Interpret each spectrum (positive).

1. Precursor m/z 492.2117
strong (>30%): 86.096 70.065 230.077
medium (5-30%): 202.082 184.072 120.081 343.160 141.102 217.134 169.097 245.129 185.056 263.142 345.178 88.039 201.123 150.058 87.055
Likely formula C19H33N5O8S ([M+H]+, ion C19H34N5O8S+). Likely class: Polypeptides. Observed at 128 s.
Candidates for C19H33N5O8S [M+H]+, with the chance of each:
  CCC(C)C(NC(=O)C(CC(=O)O)NC(=O)C(N)CC(N)=O)C(=O)NC(CCSC)C(=O)O (in silico) (8%)
  CCC(C)C(NC(=O)C(CC(N)=O)NC(=O)C(N)CC(=O)O)C(=O)NC(CCSC)C(=O)O (in silico) (3%)
  other (89%)
Peak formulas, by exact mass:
  m/z 70.065 C4H8N+
  m/z 86.096 C5H12N+
  m/z 87.055 C3H7N2O+
  m/z 88.039 C3H6NO2+
  m/z 120.081 C8H10N+
  m/z 141.102 C7H13N2O+
  m/z 150.058 C5H12NO2S+
  m/z 169.097 C8H13N2O2+
  m/z 184.072 C7H10N3O3+
  m/z 185.056 C7H9N2O4+
  m/z 201.123 C9H17N2O3+
  m/z 202.082 C7H12N3O4+
  m/z 217.134 C13H17N2O+
  m/z 230.077 C8H12N3O5+
  m/z 245.129 C14H17N2O2+
  m/z 343.160 C14H23N4O6+

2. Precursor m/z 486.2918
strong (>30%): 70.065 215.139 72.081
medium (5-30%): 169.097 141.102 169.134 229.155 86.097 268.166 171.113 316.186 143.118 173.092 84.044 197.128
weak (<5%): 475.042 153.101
Likely formula C22H39N5O7 ([M+H]+, ion C22H40N5O7+). Observed at 129 s.
Peak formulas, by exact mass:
  m/z 70.065 C4H8N+
  m/z 72.081 C4H10N+
  m/z 84.044 C4H6NO+
  m/z 86.097 C5H12N+
  m/z 141.102 C7H13N2O+
  m/z 143.118 C7H15N2O+
  m/z 169.097 C8H13N2O2+
  m/z 169.134 C9H17N2O+
  m/z 171.113 C8H15N2O2+
  m/z 173.092 C7H13N2O3+
  m/z 197.128 C10H17N2O2+
  m/z 215.139 C10H19N2O3+
  m/z 229.155 C11H21N2O3+
  m/z 268.166 C13H22N3O3+
  m/z 316.186 C14H26N3O5+

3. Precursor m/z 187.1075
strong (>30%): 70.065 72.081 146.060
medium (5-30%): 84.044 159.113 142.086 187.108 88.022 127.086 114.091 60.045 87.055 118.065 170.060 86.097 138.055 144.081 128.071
The ion is C8H15N2O3+. Observed at 129 s.
Candidates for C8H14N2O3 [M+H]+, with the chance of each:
  3-(hydroxymethyl)-6-propan-2-ylpiperazine-2,5-dione, CC(C)C1NC(=O)C(CO)NC1=O (26%)
  other (74%)
Peak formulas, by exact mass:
  m/z 60.045 C2H6NO+
  m/z 70.065 C4H8N+
  m/z 72.081 C4H10N+
  m/z 84.044 C4H6NO+
  m/z 86.097 C5H12N+
  m/z 87.055 C3H7N2O+
  m/z 114.091 C6H12NO+ (C2H3NO2 lost)
  m/z 127.086 C6H11N2O+ (C2H4O2 lost)
  m/z 128.071 C6H10NO2+ (C2H5NO lost)
  m/z 138.055 C7H8NO2+ (CH7NO lost)
  m/z 142.086 C7H12NO2+ (CH3NO lost)
  m/z 159.113 C7H15N2O2+ (CO lost)
  m/z 187.108 C8H15N2O3+ precursor

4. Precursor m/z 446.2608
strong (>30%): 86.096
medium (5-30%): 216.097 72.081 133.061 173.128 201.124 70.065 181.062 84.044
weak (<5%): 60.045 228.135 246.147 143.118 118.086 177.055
Likely formula C19H35N5O7 ([M+H]+, ion C19H36N5O7+). Observed at 130 s.
Peak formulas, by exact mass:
  m/z 60.045 C2H6NO+
  m/z 70.065 C4H8N+
  m/z 72.081 C4H10N+
  m/z 84.044 C4H6NO+
  m/z 86.096 C5H12N+
  m/z 118.086 C5H12NO2+
  m/z 133.061 C4H9N2O3+
  m/z 143.118 C7H15N2O+
  m/z 173.128 C8H17N2O2+
  m/z 177.055 C10H9O3+
  m/z 201.124 C9H17N2O3+
  m/z 216.097 C8H14N3O4+
  m/z 228.135 C10H18N3O3+

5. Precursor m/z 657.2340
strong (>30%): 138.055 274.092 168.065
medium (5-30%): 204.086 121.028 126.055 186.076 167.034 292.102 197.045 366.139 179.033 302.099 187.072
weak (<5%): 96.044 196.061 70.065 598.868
[M+H-H2O]+ of C25H42N2O19: 3'-SLN, CC(=O)NC1C(O)OC(CO)C(OC2OC(CO)C(O)C(OC3(C(=O)O)CC(O)C(NC(C)=O)C(C(O)C(O)CO)O3)C2O)C1O, or an isomer much like it. Observed at 130 s.
Candidates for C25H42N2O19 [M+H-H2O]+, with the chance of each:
  Adgggg, CC(=O)NC1C(O)CC(OC2C(O)C(CO)OC(OC3C(O)C(CO)OC(O)C3NC(C)=O)C2O)(C(=O)O)OC1C(O)C(O)CO (10%)
  beta-Galp-(1->3)-[beta-Neup5Ac-(2->6)]-GalpNAc, CC(=O)NC1C(O)CC(OCC2OC(O)C(NC(C)=O)C(OC3OC(CO)C(O)C(O)C3O)C2O)(C(=O)O)OC1C(O)C(O)CO (9%)
  3'-SLN, CC(=O)NC1C(O)OC(CO)C(OC2OC(CO)C(O)C(OC3(C(=O)O)CC(O)C(NC(C)=O)C(C(O)C(O)CO)O3)C2O)C1O (8%)
  CC(=O)NC1C(O)OC(COC2(C(=O)O)CC(O)C(NC(C)=O)C(C(O)C(O)CO)O2)C(OC2OC(CO)C(O)C(O)C2O)C1O (7%)
  other (66%)
Peak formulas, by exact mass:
  m/z 70.065 C4H8N+
  m/z 96.044 C5H6NO+
  m/z 121.028 C7H5O2+
  m/z 126.055 C6H8NO2+
  m/z 138.055 C7H8NO2+
  m/z 167.034 C8H7O4+
  m/z 168.065 C8H10NO3+
  m/z 179.033 C9H7O4+
  m/z 186.076 C8H12NO4+
  m/z 196.061 C9H10NO4+
  m/z 197.045 C9H9O5+
  m/z 204.086 C8H14NO5+
  m/z 274.092 C11H16NO7+
  m/z 292.102 C11H18NO8+
  m/z 366.139 C14H24NO10+

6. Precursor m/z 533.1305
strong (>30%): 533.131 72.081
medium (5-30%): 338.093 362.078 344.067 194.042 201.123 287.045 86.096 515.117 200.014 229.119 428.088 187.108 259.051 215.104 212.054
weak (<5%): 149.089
No annotation. Observed at 131 s.

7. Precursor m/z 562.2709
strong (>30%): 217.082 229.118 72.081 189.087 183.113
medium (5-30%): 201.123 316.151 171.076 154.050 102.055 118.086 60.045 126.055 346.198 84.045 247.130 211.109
Likely formula C23H39N5O11 ([M+H]+, ion C23H40N5O11+). Observed at 132 s.
Candidates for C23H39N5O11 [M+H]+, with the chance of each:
  CC(C)C(NC(=O)C(CCC(=O)O)NC(=O)C(NC(=O)C(CCC(=O)O)NC(=O)C(N)CO)C(C)C)C(=O)O (in silico) (10%)
  other (90%)
Peak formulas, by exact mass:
  m/z 60.045 C2H6NO+
  m/z 72.081 C4H10N+
  m/z 84.045 C4H6NO+
  m/z 102.055 C4H8NO2+
  m/z 118.086 C5H12NO2+
  m/z 126.055 C6H8NO2+
  m/z 154.050 C7H8NO3+
  m/z 171.076 C7H11N2O3+
  m/z 183.113 C9H15N2O2+
  m/z 189.087 C7H13N2O4+
  m/z 201.123 C9H17N2O3+
  m/z 217.082 C8H13N2O5+
  m/z 229.118 C10H17N2O4+
  m/z 247.130 C10H19N2O5+
  m/z 346.198 C15H28N3O6+

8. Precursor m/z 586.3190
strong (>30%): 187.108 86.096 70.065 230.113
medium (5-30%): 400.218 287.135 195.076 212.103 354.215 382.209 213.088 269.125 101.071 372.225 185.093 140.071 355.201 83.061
Likely formula C25H43N7O9 ([M+H]+, ion C25H44N7O9+). Likely class: Polypeptides. Observed at 134 s.
Peak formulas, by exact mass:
  m/z 70.065 C4H8N+
  m/z 83.061 C4H7N2+
  m/z 86.096 C5H12N+
  m/z 101.071 C4H9N2O+
  m/z 140.071 C7H10NO2+
  m/z 185.093 C8H13N2O3+
  m/z 187.108 C8H15N2O3+
  m/z 195.076 C9H11N2O3+
  m/z 212.103 C9H14N3O3+
  m/z 230.113 C9H16N3O4+
  m/z 269.125 C13H19NO5+•
  m/z 287.135 C11H19N4O5+
  m/z 354.215 C18H30N2O5+•
  m/z 382.209 C17H28N5O5+
  m/z 400.218 C17H30N5O6+

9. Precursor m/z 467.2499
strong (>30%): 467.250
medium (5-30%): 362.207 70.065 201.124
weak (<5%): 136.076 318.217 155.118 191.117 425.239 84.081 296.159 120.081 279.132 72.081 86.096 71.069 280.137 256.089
The ion is C22H35N4O7+. This ion alone may not settle the call. Observed at 135 s.
Peak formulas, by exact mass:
  m/z 70.065 C4H8N+
  m/z 72.081 C4H10N+
  m/z 84.081 C5H10N+
  m/z 86.096 C5H12N+
  m/z 120.081 C8H10N+
  m/z 136.076 C8H10NO+
  m/z 155.118 C8H15N2O+
  m/z 191.117 C11H15N2O+
  m/z 201.124 C9H17N2O3+
  m/z 256.089 C19H12O+•
  m/z 296.159 C14H22N3O4+
  m/z 318.217 C18H28N3O2+
  m/z 362.207 C19H28N3O4+
  m/z 425.239 C20H33N4O6+ (C2H2O lost)
  m/z 467.250 C22H35N4O7+ precursor

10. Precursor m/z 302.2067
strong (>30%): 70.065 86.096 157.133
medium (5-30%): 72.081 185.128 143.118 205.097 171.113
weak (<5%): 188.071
Likely formula C14H27N3O4 ([M+H]+, ion C14H28N3O4+). Observed at 135 s.
Peak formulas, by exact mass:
  m/z 70.065 C4H8N+
  m/z 72.081 C4H10N+
  m/z 86.096 C5H12N+
  m/z 143.118 C7H15N2O+
  m/z 157.133 C8H17N2O+
  m/z 171.113 C8H15N2O2+
  m/z 185.128 C9H17N2O2+

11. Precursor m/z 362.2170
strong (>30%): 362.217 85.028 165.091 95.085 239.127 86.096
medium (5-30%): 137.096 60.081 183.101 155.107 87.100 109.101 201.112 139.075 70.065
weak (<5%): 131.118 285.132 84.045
[M+H]+ of CAR 10:1;O3, C17H31NO7. Observed at 135 s.
Peak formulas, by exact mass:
  m/z 60.081 C3H10N+
  m/z 70.065 C4H8N+
  m/z 84.045 C4H6NO+
  m/z 85.028 C4H5O2+
  m/z 86.096 C5H12N+
  m/z 95.085 C7H11+
  m/z 109.101 C8H13+
  m/z 137.096 C9H13O+
  m/z 139.075 C8H11O2+
  m/z 155.107 C9H15O2+
  m/z 165.091 C10H13O2+
  m/z 183.101 C10H15O3+
  m/z 201.112 C10H17O4+
  m/z 285.132 C14H21O6+ (C3H11NO lost)
  m/z 362.217 C17H32NO7+ precursor

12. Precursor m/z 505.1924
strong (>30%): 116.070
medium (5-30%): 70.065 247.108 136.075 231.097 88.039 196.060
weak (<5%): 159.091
The ion is C23H29N4O9+. Likely class: Polypeptides. Observed at 135 s.
Peak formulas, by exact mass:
  m/z 70.065 C4H8N+
  m/z 88.039 C3H6NO2+
  m/z 116.070 C5H10NO2+
  m/z 136.075 C8H10NO+
  m/z 159.091 C10H11N2+
  m/z 196.060 C9H10NO4+
  m/z 231.097 C9H15N2O5+
  m/z 247.108 C13H15N2O3+

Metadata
Sample origin: Mus musculus
MS platform: Q Exactive
Sleep: sleep deprivation
Latitude and longitude as deposited: 42.06 N, 87.67 W
Extract: methanol-water (1:1)
Method: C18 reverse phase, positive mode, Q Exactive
Treatment: MV
Time: necropsy
Material: stool
Strain: C57BL/6N
Data set: ONR Primary - Stool
Accession: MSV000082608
